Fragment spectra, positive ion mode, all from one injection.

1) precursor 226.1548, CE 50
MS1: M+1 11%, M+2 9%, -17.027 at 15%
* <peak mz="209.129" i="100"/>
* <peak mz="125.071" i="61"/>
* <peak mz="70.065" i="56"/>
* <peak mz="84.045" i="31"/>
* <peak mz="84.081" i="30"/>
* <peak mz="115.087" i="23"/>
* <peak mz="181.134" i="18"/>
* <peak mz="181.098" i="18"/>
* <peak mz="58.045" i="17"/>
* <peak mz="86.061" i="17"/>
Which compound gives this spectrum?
Composition C11H20N3O2+; not identified further. Class: Carboxylic acids and derivatives. Eluted at 14.2 min.
Peak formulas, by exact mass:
- 70.065 C4H8N+ (C7H12N2O2 lost)
- 84.045 C4H6NO+ (C7H14N2O lost)
- 84.081 C5H10N+ (C6H10N2O2 lost)
- 115.087 C5H11N2O+ (C6H9NO lost)
- 125.071 C6H9N2O+ (C5H11NO lost)
- 181.134 C10H17N2O+ (CH3NO lost)
- 209.129 C11H17N2O2+ (NH3 lost)

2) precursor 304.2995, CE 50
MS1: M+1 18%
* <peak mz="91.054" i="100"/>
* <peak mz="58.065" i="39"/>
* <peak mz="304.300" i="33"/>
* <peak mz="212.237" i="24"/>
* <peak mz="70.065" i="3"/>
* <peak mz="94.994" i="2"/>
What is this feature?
Composition C21H38N+; not identified further. Class: Benzene and substituted derivatives. Eluted at 14.2 min.
Peak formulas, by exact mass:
- 58.065 C3H8N+
- 91.054 C7H7+
- 212.237 C14H30N+ (C7H8 lost)
- 304.300 C21H38N+ precursor

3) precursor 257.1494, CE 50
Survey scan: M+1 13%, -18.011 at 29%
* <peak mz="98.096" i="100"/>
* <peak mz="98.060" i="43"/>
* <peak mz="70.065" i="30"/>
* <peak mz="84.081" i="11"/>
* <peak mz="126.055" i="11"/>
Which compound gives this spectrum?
Ion C12H21N2O4+, likely [M+H]+ of C12H20N2O4; structure open. Class: Carboxylic acids and derivatives. Eluted at 14.2 min.
Peak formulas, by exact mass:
- 70.065 C4H8N+ (C8H13NO4 lost)
- 84.081 C5H10N+ (C7H11NO4 lost)
- 98.060 C5H8NO+ (C7H13NO3 lost)
- 98.096 C6H12N+ (C6H9NO4 lost)
- 126.055 C6H8NO2+ (C6H13NO2 lost)
Structure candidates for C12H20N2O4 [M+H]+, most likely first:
- CCC(C)C(NC(=O)CN1CCCC1=O)C(=O)O (0.10)
- CC(C)CC(NC(=O)C1CCCN1C=O)C(=O)O (in silico) (0.06)
- CCC(C)C(NC(=O)C1CCCN1C=O)C(=O)O (in silico) (0.05)
- CC(C)CC(NC(=O)CN1CCCC1=O)C(=O)O (0.03)
- not listed (0.76)

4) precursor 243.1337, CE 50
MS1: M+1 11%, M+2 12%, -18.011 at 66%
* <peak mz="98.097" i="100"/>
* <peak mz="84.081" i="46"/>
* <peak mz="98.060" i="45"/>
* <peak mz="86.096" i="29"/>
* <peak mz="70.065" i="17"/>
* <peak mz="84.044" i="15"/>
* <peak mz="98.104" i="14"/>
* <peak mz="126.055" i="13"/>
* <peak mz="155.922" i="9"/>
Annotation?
Composition C11H19N2O4+; not identified further. Eluted at 14.2 min.
Peak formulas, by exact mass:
- 70.065 C4H8N+ (C7H11NO4 lost)
- 84.044 C4H6NO+ (C7H13NO3 lost)
- 84.081 C5H10N+ (C6H9NO4 lost)
- 86.096 C5H12N+ (C6H7NO4 lost)
- 98.060 C5H8NO+ (C6H11NO3 lost)
- 98.097 C6H12N+ (C5H7NO4 lost)
- 126.055 C6H8NO2+ (C5H11NO2 lost)

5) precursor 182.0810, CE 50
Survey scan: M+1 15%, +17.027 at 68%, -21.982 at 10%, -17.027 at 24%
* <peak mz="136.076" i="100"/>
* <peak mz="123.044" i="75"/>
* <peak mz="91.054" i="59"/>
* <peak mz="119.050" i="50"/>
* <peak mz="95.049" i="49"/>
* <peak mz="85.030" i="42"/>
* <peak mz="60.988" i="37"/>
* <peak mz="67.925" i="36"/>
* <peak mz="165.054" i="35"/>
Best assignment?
[M+H]+ of C9H11NO3: Tyrosine, NC(Cc1ccc(O)cc1)C(=O)O. Class: Carboxylic acids and derivatives. Eluted at 14.2 min.
Peak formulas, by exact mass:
- 91.054 C7H7+ benzyl/tropylium
- 95.049 C6H7O+ (*c1ccc(O)cc1)
- 119.050 C8H7O+ (CH5NO2 lost)
- 123.044 C7H7O2+ (C2H5NO lost)
- 136.076 C8H10NO+ tyrosine immonium
- 165.054 C9H9O3+ (NH3 lost)
Structure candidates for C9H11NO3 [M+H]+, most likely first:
- Tyrosine, NC(Cc1ccc(O)cc1)C(=O)O (0.90)
- not listed (0.10)

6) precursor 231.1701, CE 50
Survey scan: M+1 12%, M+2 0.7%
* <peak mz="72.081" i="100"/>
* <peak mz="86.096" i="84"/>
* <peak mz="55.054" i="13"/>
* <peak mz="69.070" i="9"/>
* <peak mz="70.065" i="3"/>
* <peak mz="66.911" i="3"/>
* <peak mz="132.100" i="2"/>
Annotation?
Level 2: ValylIsoleucine | C11H22N2O3 | [M+H]+ | CCC(C)C(NC(=O)C(N)C(C)C)C(=O)O Regioisomers cannot be ruled out by MS2. (Organic acids and derivatives / Carboxylic acids and derivatives). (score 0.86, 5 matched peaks). Eluted at 14.3 min.
Peak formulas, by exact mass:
- 55.054 C4H7+ (C7H16N2O3 lost)
- 70.065 C4H8N+ (C7H15NO3 lost)
- 72.081 C4H10N+ (C7H13NO3 lost)
- 86.096 C5H12N+ (C6H11NO3 lost)

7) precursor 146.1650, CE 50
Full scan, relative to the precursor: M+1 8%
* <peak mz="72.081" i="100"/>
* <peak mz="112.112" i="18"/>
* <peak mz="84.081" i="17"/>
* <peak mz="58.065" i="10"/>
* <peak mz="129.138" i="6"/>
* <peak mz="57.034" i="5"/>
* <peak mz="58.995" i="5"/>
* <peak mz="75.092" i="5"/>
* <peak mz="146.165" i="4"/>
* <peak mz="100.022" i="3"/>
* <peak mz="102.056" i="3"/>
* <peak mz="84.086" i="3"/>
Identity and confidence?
spermidine, C7H19N3, [M+H]+, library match (level 2). SMILES NCCCCNCCCN. Belongs to Organic nitrogen compounds / Organonitrogen compounds. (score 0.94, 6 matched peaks). Eluted at 14.3 min.
Peak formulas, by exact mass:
- 58.065 C3H8N+ (C4H12N2 lost)
- 72.081 C4H10N+ (*CCCCN)
- 75.092 C3H11N2+ (C4H9N lost)
- 129.138 C7H17N2+ (NH3 lost)
- 146.165 C7H20N3+ precursor

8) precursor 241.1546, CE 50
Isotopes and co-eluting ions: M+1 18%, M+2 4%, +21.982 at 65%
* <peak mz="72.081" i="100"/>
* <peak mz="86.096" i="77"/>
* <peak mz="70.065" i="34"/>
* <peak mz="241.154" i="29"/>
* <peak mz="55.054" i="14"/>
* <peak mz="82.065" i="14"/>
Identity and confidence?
Composition C12H21N2O3+; not identified further. Class: Carboxylic acids and derivatives. Eluted at 14.3 min.
Peak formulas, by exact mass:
- 55.054 C4H7+ (C8H14N2O3 lost)
- 70.065 C4H8N+ (C8H13NO3 lost)
- 72.081 C4H10N+ (C8H11NO3 lost)
- 82.065 C5H8N+ (C7H13NO3 lost)
- 86.096 C5H12N+ (C7H9NO3 lost)
- 241.154 C12H21N2O3+ precursor

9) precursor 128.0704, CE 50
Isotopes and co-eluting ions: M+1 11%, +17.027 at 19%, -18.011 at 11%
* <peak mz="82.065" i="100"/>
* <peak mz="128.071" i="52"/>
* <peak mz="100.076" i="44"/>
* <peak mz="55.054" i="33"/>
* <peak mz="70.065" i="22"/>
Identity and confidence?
Composition C6H10NO2+; not identified further. Eluted at 14.3 min.
Peak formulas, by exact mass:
- 55.054 C4H7+ (C2H3NO2 lost)
- 70.065 C4H8N+ (C2H2O2 lost)
- 82.065 C5H8N+ (CH2O2 lost)
- 100.076 C5H10NO+ (CO lost)
- 128.071 C6H10NO2+ precursor
Structure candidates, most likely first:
- O=C(O)C1=NCCCC1 as [M+H]+ (0.31)
- Isoguvacine, O=C(O)C1=CCNCC1 as [M+H]+ (0.07)
- O=C(O)C1CCC(O)CN1 as [M+H-H2O]+ (0.04)
- 4-Methylene-proline, C=C1CNC(C(=O)O)C1 as [M+H]+ (0.04)
- not listed (0.54)

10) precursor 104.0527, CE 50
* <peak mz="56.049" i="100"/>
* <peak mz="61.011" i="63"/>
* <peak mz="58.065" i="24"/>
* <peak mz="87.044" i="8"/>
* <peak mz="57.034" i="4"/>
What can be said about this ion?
Ion C4H10NS+, likely [M+H]+ of C4H9NS; structure open. Eluted at 14.3 min.
Peak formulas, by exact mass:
- 56.049 C3H6N+ (CH4S lost)
- 58.065 C3H8N+ (CH2S lost)
- 61.011 C2H5S+ (C2H5N lost)
Structure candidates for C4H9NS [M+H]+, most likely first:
- CSCCC=N (in silico) (0.17)
- 1-(methylsulfanylmethyl)aziridine, CSCN1CC1 (0.10)
- N-(methylsulfanylmethyl)ethenamine, C=CNCSC (0.05)
- not listed (0.68)

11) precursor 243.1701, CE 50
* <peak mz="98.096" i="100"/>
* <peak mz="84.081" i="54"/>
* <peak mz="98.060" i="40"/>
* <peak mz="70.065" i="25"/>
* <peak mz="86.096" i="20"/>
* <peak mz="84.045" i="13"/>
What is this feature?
Composition C12H23N2O3+; not identified further. Eluted at 14.3 min.
Peak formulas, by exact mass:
- 70.065 C4H8N+ (C8H15NO3 lost)
- 84.045 C4H6NO+ (C8H17NO2 lost)
- 84.081 C5H10N+ (C7H13NO3 lost)
- 86.096 C5H12N+ (C7H11NO3 lost)
- 98.060 C5H8NO+ (C7H15NO2 lost)
- 98.096 C6H12N+ (C6H11NO3 lost)

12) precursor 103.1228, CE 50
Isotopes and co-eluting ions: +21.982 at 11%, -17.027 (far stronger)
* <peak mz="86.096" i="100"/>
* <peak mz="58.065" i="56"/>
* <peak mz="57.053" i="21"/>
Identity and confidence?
Ion C5H15N2+, likely [M+H]+ of C5H14N2; structure open. Class: Organonitrogen compounds. Eluted at 14.3 min.
Peak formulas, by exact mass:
- 58.065 C3H8N+ (C2H7N lost)
- 86.096 C5H12N+ (NH3 lost)
Structure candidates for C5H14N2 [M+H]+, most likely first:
- Dimethylaminopropylamine, CN(C)CCCN (0.12)
- Cadaverine, NCCCCCN (0.05)
- N'-ethylpropane-1,3-diamine, CCNCCCN (0.04)
- not listed (0.79)

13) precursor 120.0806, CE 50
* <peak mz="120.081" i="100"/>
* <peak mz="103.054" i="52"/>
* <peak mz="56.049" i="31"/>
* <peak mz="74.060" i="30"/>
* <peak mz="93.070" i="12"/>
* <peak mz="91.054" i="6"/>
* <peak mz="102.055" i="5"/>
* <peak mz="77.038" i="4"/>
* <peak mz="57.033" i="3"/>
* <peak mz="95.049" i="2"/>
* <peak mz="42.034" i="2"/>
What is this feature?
Composition C8H10N+; not identified further. Possibly formed in the source. Eluted at 14.3 min.
Peak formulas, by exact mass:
- 56.049 C3H6N+ (C5H4 lost)
- 77.038 C6H5+ (C2H5N lost)
- 91.054 C7H7+ (CH3N lost)
- 93.070 C7H9+ (HCN lost)
- 103.054 C8H7+ (NH3 lost)
- 120.081 C8H10N+ precursor

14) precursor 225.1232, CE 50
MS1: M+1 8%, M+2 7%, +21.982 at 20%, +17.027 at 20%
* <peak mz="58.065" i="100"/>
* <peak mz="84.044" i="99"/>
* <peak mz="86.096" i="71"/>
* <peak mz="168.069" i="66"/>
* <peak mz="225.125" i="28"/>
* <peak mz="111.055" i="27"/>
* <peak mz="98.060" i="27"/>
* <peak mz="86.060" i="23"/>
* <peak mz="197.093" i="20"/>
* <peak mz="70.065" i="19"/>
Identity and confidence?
Composition C11H17N2O3+; not identified further. Eluted at 14.3 min.
Peak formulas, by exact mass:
- 58.065 C3H8N+ (C8H9NO3 lost)
- 70.065 C4H8N+ (C7H9NO3 lost)
- 84.044 C4H6NO+ (C7H11NO2 lost)
- 86.060 C4H8NO+ (C7H9NO2 lost)
- 86.096 C5H12N+ (C6H5NO3 lost)
- 98.060 C5H8NO+ (C6H9NO2 lost)
- 111.055 C5H7N2O+ (C6H10O2 lost)
- 197.093 C9H13N2O3+ (C2H4 lost)
- 225.125 C11H17N2O3+ precursor

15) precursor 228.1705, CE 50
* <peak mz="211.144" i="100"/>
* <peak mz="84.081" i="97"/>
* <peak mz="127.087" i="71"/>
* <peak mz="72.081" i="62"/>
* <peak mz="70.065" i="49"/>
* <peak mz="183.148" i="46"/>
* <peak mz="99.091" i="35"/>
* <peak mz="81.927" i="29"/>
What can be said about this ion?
Composition C11H22N3O2+; not identified further. Eluted at 14.3 min.
Peak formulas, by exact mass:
- 70.065 C4H8N+ (C7H14N2O2 lost)
- 72.081 C4H10N+ (C7H12N2O2 lost)
- 84.081 C5H10N+ (C6H12N2O2 lost)
- 99.091 C5H11N2+ (C6H11NO2 lost)
- 127.087 C6H11N2O+ (C5H11NO lost)
- 183.148 C10H19N2O+ (CH3NO lost)
- 211.144 C11H19N2O2+ (NH3 lost)

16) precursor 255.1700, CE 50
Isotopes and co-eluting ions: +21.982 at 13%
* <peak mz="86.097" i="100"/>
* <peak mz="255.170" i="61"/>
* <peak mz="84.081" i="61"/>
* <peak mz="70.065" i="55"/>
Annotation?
Composition C13H23N2O3+; not identified further. Eluted at 14.3 min.
Peak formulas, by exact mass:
- 70.065 C4H8N+ (C9H15NO3 lost)
- 84.081 C5H10N+ (C8H13NO3 lost)
- 86.097 C5H12N+ (C8H11NO3 lost)
- 255.170 C13H23N2O3+ precursor

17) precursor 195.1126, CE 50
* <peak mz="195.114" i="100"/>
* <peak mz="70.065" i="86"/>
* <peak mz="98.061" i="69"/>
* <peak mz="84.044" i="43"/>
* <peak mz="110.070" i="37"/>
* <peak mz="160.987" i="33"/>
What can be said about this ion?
Composition C10H15N2O2+; not identified further. Class: Carboxylic acids and derivatives. Eluted at 14.3 min.
Peak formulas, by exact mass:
- 70.065 C4H8N+ (C6H7NO2 lost)
- 84.044 C4H6NO+ (C6H9NO lost)
- 98.061 C5H8NO+ (C5H7NO lost)
- 195.114 C10H15N2O2+ precursor

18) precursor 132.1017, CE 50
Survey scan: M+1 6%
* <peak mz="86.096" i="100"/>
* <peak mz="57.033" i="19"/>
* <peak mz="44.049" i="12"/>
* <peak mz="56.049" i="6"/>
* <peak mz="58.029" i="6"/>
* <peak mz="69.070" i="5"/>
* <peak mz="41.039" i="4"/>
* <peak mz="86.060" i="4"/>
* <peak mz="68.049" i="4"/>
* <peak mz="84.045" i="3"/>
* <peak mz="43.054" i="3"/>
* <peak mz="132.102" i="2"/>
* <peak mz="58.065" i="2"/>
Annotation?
Level 3: C6H13NO2 | [M+H]+ | Leucine or isomer | CC(C)CC(N)C(=O)O Alternative with the same formula: Norleucine (CCCCC(N)C(=O)O). Belongs to Organic acids and derivatives / Carboxylic acids and derivatives. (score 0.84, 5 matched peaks). Eluted at 14.3 min.
Peak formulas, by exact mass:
- 41.039 C3H5+ (C3H9NO2 lost)
- 43.054 C3H7+ (C3H7NO2 lost)
- 44.049 C2H6N+ (C4H8O2 lost)
- 69.070 C5H9+ (CH5NO2 lost)
- 86.096 C5H12N+ (CH2O2 lost)
- 132.102 C6H14NO2+ precursor

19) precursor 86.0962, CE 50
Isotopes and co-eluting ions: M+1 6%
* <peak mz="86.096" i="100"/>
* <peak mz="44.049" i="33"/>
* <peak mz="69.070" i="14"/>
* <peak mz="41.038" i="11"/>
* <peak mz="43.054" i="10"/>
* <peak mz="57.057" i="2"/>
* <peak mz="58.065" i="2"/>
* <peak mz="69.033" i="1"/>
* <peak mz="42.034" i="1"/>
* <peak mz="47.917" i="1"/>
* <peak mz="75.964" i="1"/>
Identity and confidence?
Composition C5H12N+; not identified further. Possibly formed in the source. Eluted at 14.3 min.
Peak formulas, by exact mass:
- 41.038 C3H5+ (C2H7N lost)
- 43.054 C3H7+ (C2H5N lost)
- 44.049 C2H6N+ (C3H6 lost)
- 58.065 C3H8N+ (C2H4 lost)
- 69.070 C5H9+ (NH3 lost)
- 86.096 C5H12N+ precursor

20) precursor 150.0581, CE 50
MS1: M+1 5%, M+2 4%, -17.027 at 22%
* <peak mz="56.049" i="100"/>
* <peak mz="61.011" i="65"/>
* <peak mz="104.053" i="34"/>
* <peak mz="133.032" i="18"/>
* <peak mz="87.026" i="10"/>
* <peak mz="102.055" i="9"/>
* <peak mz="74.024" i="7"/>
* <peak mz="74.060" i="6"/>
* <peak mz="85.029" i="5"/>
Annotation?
Neutral formula C5H11NO2S ([M+H]+); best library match Methionine, SMILES CSCCC(N)C(=O)O. Class: Carboxylic acids and derivatives. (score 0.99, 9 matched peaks). Eluted at 14.3 min.
Peak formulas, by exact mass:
- 56.049 C3H6N+ (C2H6O2S lost)
- 61.011 C2H5S+ (C3H7NO2 lost)
- 74.024 C2H4NO2+ (C3H8S lost)
- 74.060 C3H8NO+ (C2H4OS lost)
- 85.029 C4H5O2+ (CH7NS lost)
- 87.026 C4H7S+ (CH5NO2 lost)
- 102.055 C4H8NO2+ (CH4S lost)
- 104.053 C4H10NS+ (CH2O2 lost)
- 133.032 C5H9O2S+ (NH3 lost)

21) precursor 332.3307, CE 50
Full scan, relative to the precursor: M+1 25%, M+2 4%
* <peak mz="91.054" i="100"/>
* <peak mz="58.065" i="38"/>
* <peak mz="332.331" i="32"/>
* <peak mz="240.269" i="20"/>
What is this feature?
Benzyl-dimethyl-tetradecylammonium, CCCCCCCCCCCCCC[N+](C)(C)Cc1ccccc1 or a close isomer (C23H42N, [M]+). Class: Benzene and substituted derivatives. Eluted at 14.3 min.
Peak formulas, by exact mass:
- 58.065 C3H8N+
- 91.054 C7H7+
- 240.269 C16H34N+ (C7H8 lost)
- 332.331 C23H42N+ precursor
Structure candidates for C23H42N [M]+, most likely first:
- Benzyl-dimethyl-tetradecylammonium, CCCCCCCCCCCCCC[N+](C)(C)Cc1ccccc1 (0.96)
- not listed (0.04)

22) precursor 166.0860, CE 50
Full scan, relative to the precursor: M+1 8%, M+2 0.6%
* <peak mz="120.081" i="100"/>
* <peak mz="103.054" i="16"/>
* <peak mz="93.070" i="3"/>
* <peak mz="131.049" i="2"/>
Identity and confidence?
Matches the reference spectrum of Phenylalanine. Formula C9H11NO2, ion [M+H]+, structure c1(CC(N)C(=O)O)ccccc1. (Organic acids and derivatives / Carboxylic acids and derivatives). Eluted at 14.3 min.
Peak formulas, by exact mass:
- 93.070 C7H9+ (C2H3NO2 lost)
- 103.054 C8H7+ (CH5NO2 lost)
- 120.081 C8H10N+ (CH2O2 lost)
- 131.049 C9H7O+ (H2O + NH3 lost)

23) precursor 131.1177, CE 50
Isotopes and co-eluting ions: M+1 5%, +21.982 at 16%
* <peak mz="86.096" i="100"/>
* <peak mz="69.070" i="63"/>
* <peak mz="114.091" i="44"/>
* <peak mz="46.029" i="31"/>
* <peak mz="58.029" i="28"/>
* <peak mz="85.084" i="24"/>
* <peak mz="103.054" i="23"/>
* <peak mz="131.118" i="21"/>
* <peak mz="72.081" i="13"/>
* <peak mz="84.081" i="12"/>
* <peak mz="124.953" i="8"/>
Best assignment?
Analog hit: C3 1 N-Acyl Cadaverine | C=CC(=O)NCCCCCN | [M+H]+ | delta -26.0157 | -C2H2. So [M+H]+ of C6H14N2O. The formula is firmer than the structure. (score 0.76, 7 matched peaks). Eluted at 14.3 min.
Peak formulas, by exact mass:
- 46.029 CH4NO+ (C5H11N lost)
- 58.029 C2H4NO+ (C4H11N lost)
- 69.070 C5H9+ (CH6N2O lost)
- 72.081 C4H10N+ (C2H5NO lost)
- 84.081 C5H10N+ (CH5NO lost)
- 86.096 C5H12N+ (CH3NO lost)
- 114.091 C6H12NO+ (NH3 lost)
- 131.118 C6H15N2O+ precursor

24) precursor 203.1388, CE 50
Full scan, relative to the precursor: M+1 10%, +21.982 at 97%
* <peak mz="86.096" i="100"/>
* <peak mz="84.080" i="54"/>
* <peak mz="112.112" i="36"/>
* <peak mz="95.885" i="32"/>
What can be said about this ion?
Composition C9H19N2O3+; not identified further. Eluted at 14.3 min.
Peak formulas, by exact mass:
- 84.080 C5H10N+ (C4H9NO3 lost)
- 86.096 C5H12N+ (C4H7NO3 lost)
- 112.112 C7H14N+ (C2H5NO3 lost)

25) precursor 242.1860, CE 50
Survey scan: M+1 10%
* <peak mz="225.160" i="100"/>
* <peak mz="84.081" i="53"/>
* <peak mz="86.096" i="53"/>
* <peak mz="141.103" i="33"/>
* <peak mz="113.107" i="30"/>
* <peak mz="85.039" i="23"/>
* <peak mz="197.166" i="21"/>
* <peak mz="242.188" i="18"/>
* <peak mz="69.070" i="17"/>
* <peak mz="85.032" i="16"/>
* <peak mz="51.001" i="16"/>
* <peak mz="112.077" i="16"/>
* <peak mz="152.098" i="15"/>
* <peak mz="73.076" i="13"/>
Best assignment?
Ion C12H24N3O2+, likely [M+H]+ of C12H23N3O2; structure open. Eluted at 14.3 min.
Peak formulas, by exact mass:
- 69.070 C5H9+ (C7H15N3O2 lost)
- 73.076 C3H9N2+ (C9H15NO2 lost)
- 84.081 C5H10N+ (C7H14N2O2 lost)
- 85.039 C3H5N2O+ (C9H19NO lost)
- 86.096 C5H12N+ (C7H12N2O2 lost)
- 113.107 C6H13N2+ (C6H11NO2 lost)
- 141.103 C7H13N2O+ (C5H11NO lost)
- 197.166 C11H21N2O+ (CH3NO lost)
- 225.160 C12H21N2O2+ (NH3 lost)
- 242.188 C12H24N3O2+ precursor
Structure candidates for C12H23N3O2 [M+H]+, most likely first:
- 3-(4-aminobutyl)-6-(2-methylpropyl)piperazine-2,5-dione, CC(C)CC1NC(=O)C(CCCCN)NC1=O (0.34)
- 3-(4-aminobutyl)-6-[(2S)-butan-2-yl]piperazine-2,5-dione, CCC(C)C1NC(=O)C(CCCCN)NC1=O (in silico) (0.12)
- not listed (0.54)

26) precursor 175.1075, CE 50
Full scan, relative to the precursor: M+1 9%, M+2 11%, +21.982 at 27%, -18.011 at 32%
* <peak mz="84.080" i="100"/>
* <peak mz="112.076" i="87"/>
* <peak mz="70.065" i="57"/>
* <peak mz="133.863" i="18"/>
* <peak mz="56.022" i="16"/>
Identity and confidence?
Ion C7H15N2O3+, likely [M+H]+ of C7H14N2O3; structure open. Class: Carboxylic acids and derivatives. Eluted at 14.3 min.
Peak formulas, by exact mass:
- 70.065 C4H8N+ (C3H7NO3 lost)
- 84.080 C5H10N+ (C2H5NO3 lost)
- 112.076 C6H10NO+ (CH5NO2 lost)
Structure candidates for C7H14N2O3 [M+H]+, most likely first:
- N-epsilon-Formyl-L-lysine, NC(CCCCNC=O)C(=O)O (0.36)
- 2,5-diamino-6-oxoheptanoic acid, CC(=O)C(N)CCC(N)C(=O)O (0.04)
- CC(CCNC=O)C(N)C(=O)O (in silico) (0.03)
- not listed (0.57)

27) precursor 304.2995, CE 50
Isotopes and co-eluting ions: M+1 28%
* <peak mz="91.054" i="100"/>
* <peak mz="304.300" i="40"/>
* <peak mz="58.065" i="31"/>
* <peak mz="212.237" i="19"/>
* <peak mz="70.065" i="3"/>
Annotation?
Composition C21H38N+; not identified further. Class: Benzene and substituted derivatives. Eluted at 14.3 min.
Peak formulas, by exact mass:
- 58.065 C3H8N+
- 91.054 C7H7+
- 212.237 C14H30N+ (C7H8 lost)
- 304.300 C21H38N+ precursor

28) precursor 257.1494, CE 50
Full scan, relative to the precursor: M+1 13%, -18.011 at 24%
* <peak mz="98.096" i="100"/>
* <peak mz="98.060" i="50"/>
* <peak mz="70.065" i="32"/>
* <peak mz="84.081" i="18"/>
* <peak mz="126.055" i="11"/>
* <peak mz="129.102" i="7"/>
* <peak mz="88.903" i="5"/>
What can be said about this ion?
Ion C12H21N2O4+, likely [M+H]+ of C12H20N2O4; structure open. Class: Carboxylic acids and derivatives. Eluted at 14.3 min.
Peak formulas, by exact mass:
- 70.065 C4H8N+ (C8H13NO4 lost)
- 84.081 C5H10N+ (C7H11NO4 lost)
- 98.060 C5H8NO+ (C7H13NO3 lost)
- 98.096 C6H12N+ (C6H9NO4 lost)
- 126.055 C6H8NO2+ (C6H13NO2 lost)
- 129.102 C6H13N2O+ (C6H8O3 lost)
Structure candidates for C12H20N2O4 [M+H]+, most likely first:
- CCC(C)C(NC(=O)CN1CCCC1=O)C(=O)O (0.10)
- CC(C)CC(NC(=O)C1CCCN1C=O)C(=O)O (in silico) (0.06)
- CCC(C)C(NC(=O)C1CCCN1C=O)C(=O)O (in silico) (0.05)
- CC(C)CC(NC(=O)CN1CCCC1=O)C(=O)O (0.03)
- not listed (0.76)

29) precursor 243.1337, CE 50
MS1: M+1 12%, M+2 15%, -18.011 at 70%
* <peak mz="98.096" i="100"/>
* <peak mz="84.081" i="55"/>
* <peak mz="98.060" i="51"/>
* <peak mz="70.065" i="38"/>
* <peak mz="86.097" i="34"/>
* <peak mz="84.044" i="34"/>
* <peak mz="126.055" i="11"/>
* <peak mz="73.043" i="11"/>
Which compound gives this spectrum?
Composition C11H19N2O4+; not identified further. Eluted at 14.3 min.
Peak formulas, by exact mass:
- 70.065 C4H8N+ (C7H11NO4 lost)
- 84.044 C4H6NO+ (C7H13NO3 lost)
- 84.081 C5H10N+ (C6H9NO4 lost)
- 86.097 C5H12N+ (C6H7NO4 lost)
- 98.060 C5H8NO+ (C6H11NO3 lost)
- 98.096 C6H12N+ (C5H7NO4 lost)
- 126.055 C6H8NO2+ (C5H11NO2 lost)

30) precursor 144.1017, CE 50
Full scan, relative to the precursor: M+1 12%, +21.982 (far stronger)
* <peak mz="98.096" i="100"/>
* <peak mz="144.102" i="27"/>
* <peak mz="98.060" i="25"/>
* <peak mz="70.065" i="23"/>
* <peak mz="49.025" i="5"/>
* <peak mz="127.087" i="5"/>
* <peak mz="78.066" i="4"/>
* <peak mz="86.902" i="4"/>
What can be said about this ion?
Composition C7H14NO2+; not identified further. Eluted at 14.3 min.
Peak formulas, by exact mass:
- 70.065 C4H8N+ (C3H6O2 lost)
- 98.060 C5H8NO+ (C2H6O lost)
- 98.096 C6H12N+ (CH2O2 lost)
- 144.102 C7H14NO2+ precursor

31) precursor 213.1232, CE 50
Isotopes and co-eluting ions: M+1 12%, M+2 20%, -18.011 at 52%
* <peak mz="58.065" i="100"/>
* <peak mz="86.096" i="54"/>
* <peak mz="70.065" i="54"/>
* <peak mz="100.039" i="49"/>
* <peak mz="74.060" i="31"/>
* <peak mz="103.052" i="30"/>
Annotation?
Ion formula probably C10H17N2O3+. Eluted at 14.3 min.
Peak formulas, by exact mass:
- 58.065 C3H8N+ (C7H9NO3 lost)
- 70.065 C4H8N+ (C6H9NO3 lost)
- 74.060 C3H8NO+ (C7H9NO2 lost)
- 86.096 C5H12N+ (C5H5NO3 lost)
- 100.039 C4H6NO2+ (C6H11NO lost)

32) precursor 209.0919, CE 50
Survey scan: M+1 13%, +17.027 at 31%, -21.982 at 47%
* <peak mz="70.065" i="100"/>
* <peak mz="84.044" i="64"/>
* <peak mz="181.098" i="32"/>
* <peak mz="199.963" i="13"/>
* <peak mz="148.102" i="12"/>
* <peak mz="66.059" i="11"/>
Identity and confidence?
Composition C10H13N2O3+; not identified further. Class: Carboxylic acids and derivatives. Eluted at 14.3 min.
Peak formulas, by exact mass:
- 70.065 C4H8N+ (C6H5NO3 lost)
- 84.044 C4H6NO+ (C6H7NO2 lost)
- 181.098 C9H13N2O2+ (CO lost)
Structure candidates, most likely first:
- 1,7-diazatricyclo[7.3.0.03,7]dodecane-2,6,8-trione, O=C1C2CCC(=O)N2C(=O)C2CCCN12 as [M+H]+ (0.21)
- Cyclo(Pro-Glu), O=C(O)CCC1NC(=O)C2CCCN2C1=O as [M+H-H2O]+ (0.10)
- PyroGlu-Pro, O=C1CCC(C(=O)N2CCCC2C(=O)O)N1 as [M+H-H2O]+ (0.06)
- not listed (0.63)

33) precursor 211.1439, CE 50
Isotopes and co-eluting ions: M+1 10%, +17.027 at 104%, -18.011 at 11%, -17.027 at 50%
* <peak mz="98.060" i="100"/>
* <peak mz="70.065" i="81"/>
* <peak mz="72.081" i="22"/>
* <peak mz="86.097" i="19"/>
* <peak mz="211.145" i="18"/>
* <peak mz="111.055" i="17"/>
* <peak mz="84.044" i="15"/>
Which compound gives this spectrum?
Composition C11H19N2O2+; not identified further. Class: Carboxylic acids and derivatives. Eluted at 14.3 min.
Peak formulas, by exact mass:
- 70.065 C4H8N+ (C7H11NO2 lost)
- 72.081 C4H10N+ (C7H9NO2 lost)
- 84.044 C4H6NO+ (C7H13NO lost)
- 86.097 C5H12N+ (C6H7NO2 lost)
- 98.060 C5H8NO+ (C6H11NO lost)
- 111.055 C5H7N2O+ (C6H12O lost)
- 211.145 C11H19N2O2+ precursor

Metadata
Instrument: Thermo Orbitrap Exploris 240
Run type: blank
This injection: material: Bacterial cells
Project: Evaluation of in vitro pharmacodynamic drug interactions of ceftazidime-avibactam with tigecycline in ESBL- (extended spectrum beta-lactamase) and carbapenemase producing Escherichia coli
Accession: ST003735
